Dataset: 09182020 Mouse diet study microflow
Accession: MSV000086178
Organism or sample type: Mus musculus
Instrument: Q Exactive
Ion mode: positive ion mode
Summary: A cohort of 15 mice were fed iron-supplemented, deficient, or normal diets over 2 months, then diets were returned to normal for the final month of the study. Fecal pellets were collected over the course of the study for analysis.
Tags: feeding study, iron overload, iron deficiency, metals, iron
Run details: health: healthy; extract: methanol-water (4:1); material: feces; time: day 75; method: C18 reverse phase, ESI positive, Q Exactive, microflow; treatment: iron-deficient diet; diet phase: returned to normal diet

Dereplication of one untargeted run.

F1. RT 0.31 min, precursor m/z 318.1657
strong (>30%): 86.097 [C5H12N+]
medium (5-30%): 116.071 [C5H10NO2+] 84.081 [C5H10N+] 185.165 [C10H21N2O+ loss of C3H3NO5] 143.118 [C7H15N2O+ loss of C6H9NO5] 201.124 [C9H17N2O3+ loss of C4H7NO3] 173.129 [C8H17N2O2+ loss of C5H7NO4] 120.081 [C8H10N+ loss of C5H14N2O6] 188.071 [C11H10NO2+ loss of C2H14N2O4] 159.113 [C7H15N2O2+ loss of C6H9NO4]
Interpretation: Likely formula C13H23N3O6 ([M+H]+, ion C13H24N3O6+).
Possible structures for C13H23N3O6 [M+H]+ (probability): Leu-Gly-Glu, CC(C)CC(N)C(=O)NCC(=O)NC(CCC(=O)O)C(=O)O 0.08; Gly-Glu-Leu, CC(C)CC(NC(=O)C(CCC(=O)O)NC(=O)CN)C(=O)O 0.03; Leu-Glu-Gly, CC(C)CC(N)C(=O)NC(CCC(=O)O)C(=O)NCC(=O)O 0.03; not listed 0.86

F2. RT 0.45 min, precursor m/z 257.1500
strong (>30%): 112.076 [C6H10NO+ loss of C6H11NO3] 98.061 [C5H8NO+ loss of C7H13NO3] 140.071 [C7H10NO2+ loss of C5H11NO2] 211.144 [C11H19N2O2+ loss of CH2O2] 126.055 [C6H8NO2+ loss of C6H13NO2] 154.123 [C9H16NO+ loss of C3H5NO3]
medium (5-30%): 182.118 [C10H16NO2+ loss of C2H5NO2] 198.113 [C10H16NO3+ loss of C2H5NO] 239.085 86.097 [C5H12N+ loss of C7H9NO4]
Interpretation: Ion formula probably C12H21N2O4+. Class: Carboxylic acids and derivatives.

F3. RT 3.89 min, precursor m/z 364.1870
strong (>30%): 336.192 [C17H26N3O4+ loss of CO] 110.060 [C6H8NO+] 221.128 [C12H17N2O2+ loss of C6H9NO3] 292.202 [C16H26N3O2+ loss of C2O3]
medium (5-30%): 193.134 [C11H17N2O+ loss of C7H9NO4] 116.071 [C5H10NO2+] 223.145 [C12H19N2O2+ loss of C6H7NO3] 207.113 [C11H15N2O2+ loss of C7H11NO3] 364.183 [precursor] 239.139 [C12H19N2O3+ loss of C6H7NO2]
Interpretation: Ion formula C18H26N3O5+; adduct and structure open.

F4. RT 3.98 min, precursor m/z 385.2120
strong (>30%): 220.133 [C13H18NO2+ loss of C9H11NO2] 237.160 [C13H21N2O2+ loss of C9H8O2] 385.213 [precursor]
medium (5-30%): 149.060 [C9H9O2+] 121.065 [C8H9O+] 219.149 [C13H19N2O+ loss of C9H10O3]
Interpretation: Ion formula C22H29N2O4+; adduct and structure open.

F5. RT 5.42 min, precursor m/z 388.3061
strong (>30%): 132.066 [C5H10NO3+] 388.308 [precursor] 86.061 [C4H8NO+]
medium (5-30%): 370.295 [C21H40NO4+ loss of H2O] 108.045 [C6H6NO+] 88.076 [C4H10NO+] 342.301 [C20H40NO3+ loss of CH2O2] 324.291 [C20H38NO2+ loss of CH2O2 + H2O] 102.055 [C4H8NO2+] 352.283
Interpretation: Likely formula C21H41NO5 ([M+H]+, ion C21H42NO5+).

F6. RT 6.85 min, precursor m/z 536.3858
strong (>30%): 142.027 [C2H9NO4P+]
medium (5-30%): 395.368 [C29H47+ loss of C2H8NO4P] 147.117 [C11H15+] 161.133 [C12H17+] 159.117 [C12H15+] 95.086 [C7H11+] 297.257 109.102 [C8H13+] 83.086 [C6H11+] 175.148 [C13H19+]
Interpretation: Likely formula C31H54NO4P ([M+H]+, ion C31H55NO4P+).
Possible structures for C31H54NO4P [M+H]+ (probability): CCC(C=CC(C)C1CCC2C3CC=C4CC(OP(=O)(O)OCCN)CCC4(C)C3CCC12C)C(C)C (in silico) 0.22; not listed 0.78

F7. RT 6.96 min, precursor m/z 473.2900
strong (>30%): 183.065 [C9H11O4+]
medium (5-30%): 95.086 [C7H11+] 109.102 [C8H13+] 291.232 [C19H31O2+ loss of C9H10O4] 135.117 [C10H15+] 81.071 [C6H9+] 121.101 [C9H13+] 107.086 [C8H11+] 455.281 [C28H39O5+ loss of H2O] 93.070 [C7H9+]
Interpretation: Ion formula probably C28H41O6+.

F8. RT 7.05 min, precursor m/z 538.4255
strong (>30%): 104.107 [C5H14NO+]
medium (5-30%): 538.423 [precursor] 142.027 [C2H9NO4P+] 184.073 [C5H15NO4P+] 86.097 [C5H12N+]
Interpretation: Ion formula C28H61NO6P+; adduct and structure open.

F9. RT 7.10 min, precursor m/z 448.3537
strong (>30%): 430.344 [C26H44N3O2+ loss of H2O] 151.076 [C9H11O2+] 448.352 [precursor]
medium (5-30%): 191.107 [C12H15O2+] 412.334 [C26H42N3O+ loss of 2 H2O] 150.068 [C9H10O2+•] 152.084 189.091 [C12H13O2+]
weak (<5%): 164.084
Interpretation: Ion C26H46N3O3+; neutral C26H45N3O3, RDBE 6; structure open.

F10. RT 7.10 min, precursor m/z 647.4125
strong (>30%): 471.381 [C29H52NaO3+ loss of C6H8O6]
medium (5-30%): 647.412 [precursor] 165.091 [C10H13O2+]
Interpretation: Likely formula C35H60O9 ([M+Na]+, ion C35H60NaO9+).

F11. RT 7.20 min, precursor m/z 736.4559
strong (>30%): 308.091 179.049 165.091 [C10H13O2+] 162.022 [C5H8NO3S+] 76.022 [C2H6NS+]
medium (5-30%): 233.059 144.012 [C5H6NO2S+] 130.050 [C5H8NO3+] 116.017 [C4H6NOS+]
weak (<5%): 91.884
Interpretation: Ion formula C39H66N3O8S+; adduct and structure open.

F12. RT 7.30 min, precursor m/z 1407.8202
strong (>30%): 204.087 [C8H14NO5+] 186.076 [C8H12NO4+] 138.055 [C7H8NO2+] 144.066 [C6H10NO3+] 126.055 [C6H8NO2+] 366.139 [C14H24NO10+] 512.198 [C20H34NO14+]
medium (5-30%): 168.066 [C8H10NO3+] 98.061 [C5H8NO+] 96.045 [C5H6NO+]
Interpretation: Ion formula C66H123N2O29+; adduct and structure open. Class: Sphingolipids.
